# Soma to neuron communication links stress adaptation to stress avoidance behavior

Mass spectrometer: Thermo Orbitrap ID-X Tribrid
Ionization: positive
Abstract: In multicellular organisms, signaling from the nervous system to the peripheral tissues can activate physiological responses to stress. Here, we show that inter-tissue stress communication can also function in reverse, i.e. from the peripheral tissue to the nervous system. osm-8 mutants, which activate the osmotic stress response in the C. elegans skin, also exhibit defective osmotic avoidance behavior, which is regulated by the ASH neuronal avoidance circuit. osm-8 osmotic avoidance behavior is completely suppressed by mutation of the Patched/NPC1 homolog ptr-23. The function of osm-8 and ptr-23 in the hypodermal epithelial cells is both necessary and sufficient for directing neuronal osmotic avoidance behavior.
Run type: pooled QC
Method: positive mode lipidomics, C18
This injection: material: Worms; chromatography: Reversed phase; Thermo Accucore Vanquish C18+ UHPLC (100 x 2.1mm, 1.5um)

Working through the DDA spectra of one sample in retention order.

MsmsSpectrum(Spectrum=1, PrecursorMz=958.8792, ChargeState="1+", RtSeconds=1298, Energy=30, masses=[645.5799, 631.5671, 109.1013, 659.5975, 617.5518, 661.6165, 615.5307, 123.1166, 135.1172, 111.1164, 121.1011, 646.5858, 657.5842, 601.5084, 107.0853, 673.6132, 137.1321, 163.1491], heights=[100, 30, 23, 23, 20, 18, 14, 14, 14, 14, 13, 11, 8, 8, 7, 7, 7, 7], ann=["C42H77O4+", "", "C8H13+", "C43H79O4+", "", "", "", "C9H15+", "C10H15+", "C8H15+", "C9H13+", "", "", "", "C8H11+", "C44H81O4+", "C10H17+", ""])
-> Lipid: TG 58:3 (C61H112O6, [M+NH4]+). Only the total of carbons and double bonds is known.

MsmsSpectrum(Spectrum=2, PrecursorMz=986.9106, ChargeState="1+", RtSeconds=1302, Energy=30, masses=[673.6133, 689.6450, 615.5349, 109.1011, 701.6448, 687.6293, 629.5510, 661.6125, 645.5795, 123.1167, 643.5635, 135.1166, 587.4973, 674.6157, 663.6257, 631.5649, 121.1013, 659.5986], heights=[100, 60, 50, 38, 34, 30, 26, 22, 22, 22, 19, 19, 18, 14, 14, 14, 14, 13], ann=["C44H81O4+", "", "C40H71O4+", "C8H13+", "C46H85O4+", "", "", "C43H81O4+", "C42H77O4+", "C9H15+", "C42H75O4+", "C10H15+", "", "", "C43H83O4+", "C41H75O4+", "C9H13+", ""])
-> Lipid: TG 60:3 (C63H116O6, [M+NH4]+). Sum composition; the individual chains are not resolved.

MsmsSpectrum(Spectrum=3, PrecursorMz=948.8953, ChargeState="1+", RtSeconds=1304, Energy=30, masses=[649.6127, 591.5345, 661.6129, 605.5490, 109.1009, 647.5968, 635.5963, 663.6301, 619.5656, 689.6434, 265.2524, 123.1166, 633.5818, 662.6165, 650.6166, 111.1165, 137.1321, 563.5021], heights=[100, 90, 86, 30, 26, 21, 18, 15, 14, 14, 12, 12, 12, 12, 12, 12, 11, 10], ann=["C42H81O4+", "C38H71O4+", "C43H81O4+", "C39H73O4+", "C8H13+", "C42H79O4+", "C41H79O4+", "", "C40H75O4+", "C45H85O4+", "C18H33O+", "C9H15+", "C41H77O4+", "", "", "C8H15+", "C10H17+", "C36H67O4+"])
-> triacylglycerol; TG 57:1; C60H114O6; [M+NH4]+.

MsmsSpectrum(Spectrum=4, PrecursorMz=946.8796, ChargeState="1+", RtSeconds=1304, Energy=30, masses=[661.6149, 633.5796, 603.5352, 647.5988, 109.1008, 135.1173, 589.5226, 121.1015, 617.5493, 662.6144, 575.5012, 634.5853, 123.1169, 604.5364, 137.1324, 233.2251, 149.1333, 111.1165], heights=[100, 87, 61, 45, 27, 17, 17, 16, 14, 14, 14, 13, 11, 10, 9, 9, 9, 8], ann=["", "C41H77O4+", "C39H71O4+", "", "C8H13+", "C10H15+", "", "C9H13+", "C40H73O4+", "", "C37H67O4+", "", "C9H15+", "", "C10H17+", "C17H29+", "", "C8H15+"])
-> Lipid: TG 57:2 (C60H112O6, [M+NH4]+). Sum composition; the individual chains are not resolved.

MsmsSpectrum(Spectrum=5, PrecursorMz=974.9109, ChargeState="1+", RtSeconds=1308, Energy=30, masses=[661.6126, 617.5499, 675.6280, 689.6439, 109.1009, 631.5658, 589.5186, 662.6157, 603.5346, 123.1165, 121.1010, 135.1166, 111.1165, 575.5023, 265.2526, 618.5553, 676.6310, 149.1320], heights=[100, 69, 66, 42, 23, 14, 14, 14, 13, 13, 12, 12, 10, 10, 9, 9, 8, 8], ann=["C43H81O4+", "C40H73O4+", "C44H83O4+", "C45H85O4+", "C8H13+", "C41H75O4+", "C38H69O4+", "", "C39H71O4+", "C9H15+", "C9H13+", "C10H15+", "C8H15+", "C37H67O4+", "C18H33O+", "", "", "C11H17+"])
-> triacylglycerol; TG 59:2; C62H116O6; [M+NH4]+. Sum composition; the individual chains are not resolved.

MsmsSpectrum(Spectrum=6, PrecursorMz=988.9267, ChargeState="1+", RtSeconds=1308, Energy=30, masses=[689.6433, 603.5354, 703.6594, 631.5656, 661.6129, 589.5204, 109.1008, 675.6283, 121.1008, 265.2515, 690.6512, 135.1165, 717.6776, 561.4883, 111.1167, 123.1166, 575.4999, 617.5497], heights=[100, 38, 30, 25, 22, 20, 18, 16, 13, 13, 12, 12, 12, 11, 9, 9, 8, 7], ann=["C45H85O4+", "", "C46H87O4+", "C41H75O4+", "C43H81O4+", "", "C8H13+", "C44H83O4+", "C9H13+", "C18H33O+", "", "C10H15+", "", "C36H65O4+", "C8H15+", "C9H15+", "", "C40H73O4+"])
-> Lipid: TG 60:2 (C63H118O6, [M+NH4]+). Only the total of carbons and double bonds is known.

MsmsSpectrum(Spectrum=7, PrecursorMz=1002.9421, ChargeState="1+", RtSeconds=1316, Energy=30, masses=[717.6749, 703.6592, 689.6439, 589.5189, 575.5031, 617.5502, 109.1009, 135.1167, 718.6785, 121.1010, 111.1166, 123.1166, 645.5816, 603.5349, 265.2524, 149.1324, 137.1322, 704.6625], heights=[100, 62, 40, 39, 33, 30, 22, 14, 13, 13, 11, 10, 9, 9, 9, 8, 7, 6], ann=["C47H89O4+", "C46H87O4+", "C45H85O4+", "C38H69O4+", "C37H67O4+", "C40H73O4+", "C8H13+", "C10H15+", "", "C9H13+", "C8H15+", "C9H15+", "C42H77O4+", "C39H71O4+", "C18H33O+", "C11H17+", "C10H17+", ""])
-> Level 3: TG 61:2 | C64H120O6 | [M+NH4]+. Sum composition; the individual chains are not resolved.

MsmsSpectrum(Spectrum=8, PrecursorMz=1016.9576, ChargeState="1+", RtSeconds=1317, Energy=30, masses=[717.6743, 589.5184, 731.6904, 603.5339, 109.1009, 718.6779, 703.6590, 265.2523, 121.1009, 617.5502, 135.1166, 123.1164, 111.1165, 732.6930, 590.5220, 149.1321, 729.6746, 719.6913], heights=[100, 63, 53, 26, 19, 14, 12, 12, 11, 11, 10, 9, 8, 7, 6, 6, 5, 4], ann=["C47H89O4+", "C38H69O4+", "C48H91O4+", "C39H71O4+", "C8H13+", "", "C46H87O4+", "C18H33O+", "C9H13+", "C40H73O4+", "C10H15+", "C9H15+", "C8H15+", "", "", "C11H17+", "C48H89O4+", "C47H91O4+"])
-> triacylglycerol; TG 62:2; C65H122O6; [M+NH4]+.

MsmsSpectrum(Spectrum=9, PrecursorMz=860.7697, ChargeState="1+", RtSeconds=1374, Energy=30, masses=[575.5024, 567.7220, 678.7579, 129.9054, 164.8341, 194.0088, 101.1125, 315.0245], heights=[100, 29, 29, 29, 28, 27, 26, 26], ann=["C37H67O4+", "", "", "", "", "", "", ""])
-> [M+NH4]+ of TG 51:3, C54H98O6 (rule-based lipid annotation). Sum composition; the individual chains are not resolved.

MsmsSpectrum(Spectrum=10, PrecursorMz=452.3943, ChargeState="1+", RtSeconds=1382, Energy=30, masses=[89.0597, 133.0857, 239.1493, 123.0731, 403.0032, 89.9781, 59.9262], heights=[100, 95, 75, 41, 36, 36, 35], ann=["", "", "C10H23O6+", "", "", "", ""])
-> Ion C24H54NO6+, likely [M+NH4]+ of C24H50O6; structure open. Likely class: Organooxygen compounds. Confidence 0.93.
Candidates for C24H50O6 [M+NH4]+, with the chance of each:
- CCCCCCCCCCCCCCOCCOCCOCCOCCOCCO 0.30
- CCCCCCCCCCCCC(C)OCCOCCOCCOCCOCCO (in silico) 0.06
- CCCCCCCCCCCC(CC)OCCOCCOCCOCCOCCO (in silico) 0.03
- something else 0.61

MsmsSpectrum(Spectrum=11, PrecursorMz=888.8007, ChargeState="1+", RtSeconds=1389, Energy=30, masses=[603.5358, 589.5179, 575.5052, 676.1608, 418.7386, 148.8744, 292.3331, 116.9775, 127.9153], heights=[100, 70, 47, 34, 34, 32, 30, 30, 30], ann=["", "C38H69O4+", "", "", "", "", "", "", ""])
-> triacylglycerol; TG 53:3; C56H102O6; [M+NH4]+.

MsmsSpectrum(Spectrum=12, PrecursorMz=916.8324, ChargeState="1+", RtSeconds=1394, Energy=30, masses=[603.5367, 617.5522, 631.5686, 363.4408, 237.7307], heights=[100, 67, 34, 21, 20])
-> Level 3: TG 55:3 | C58H106O6 | [M+NH4]+.

MsmsSpectrum(Spectrum=13, PrecursorMz=902.8164, ChargeState="1+", RtSeconds=1427, Energy=30, masses=[603.5325, 589.5122, 285.8174, 713.3089, 793.0887, 506.4871, 742.4644, 414.3839, 143.8838, 198.8562], heights=[100, 76, 75, 73, 71, 67, 60, 60, 59, 57], ann=["C39H71O4+", "", "", "", "", "", "", "C29H50O+•", "", ""])
-> [M+NH4]+ of TG 54:3, C57H104O6 (rule-based lipid annotation). Sum composition; the individual chains are not resolved.

MsmsSpectrum(Spectrum=14, PrecursorMz=346.2586, ChargeState="1+", RtSeconds=1634, Energy=30, masses=[88.1122, 74.0965, 101.0590, 214.8808], heights=[100, 83, 59, 55], ann=["C5H14N+", "C4H12N+", "C5H9O2+", ""])
-> Ion formula C18H36NO5+; adduct and structure open. Confidence 0.91.

MsmsSpectrum(Spectrum=15, PrecursorMz=257.1382, ChargeState="1+", RtSeconds=1766, Energy=30, masses=[65.0026, 181.0875, 121.1011, 113.0592], heights=[100, 90, 85, 84], ann=["C4HO+", "", "C9H13+", "C6H9O2+"])
-> Ion formula C13H21O5+; adduct and structure open. Another ion of the same compound would help confirm this. Confidence 0.95.

MsmsSpectrum(Spectrum=16, PrecursorMz=301.1644, ChargeState="1+", RtSeconds=1791, Energy=30, masses=[101.0594, 97.0646, 81.8953, 52.0173], heights=[100, 98, 88, 81], ann=["C5H9O2+", "C6H9O+", "", ""])
-> Ion formula C15H25O6+; adduct and structure open. Another ion of the same compound would help confirm this. Confidence 0.95.
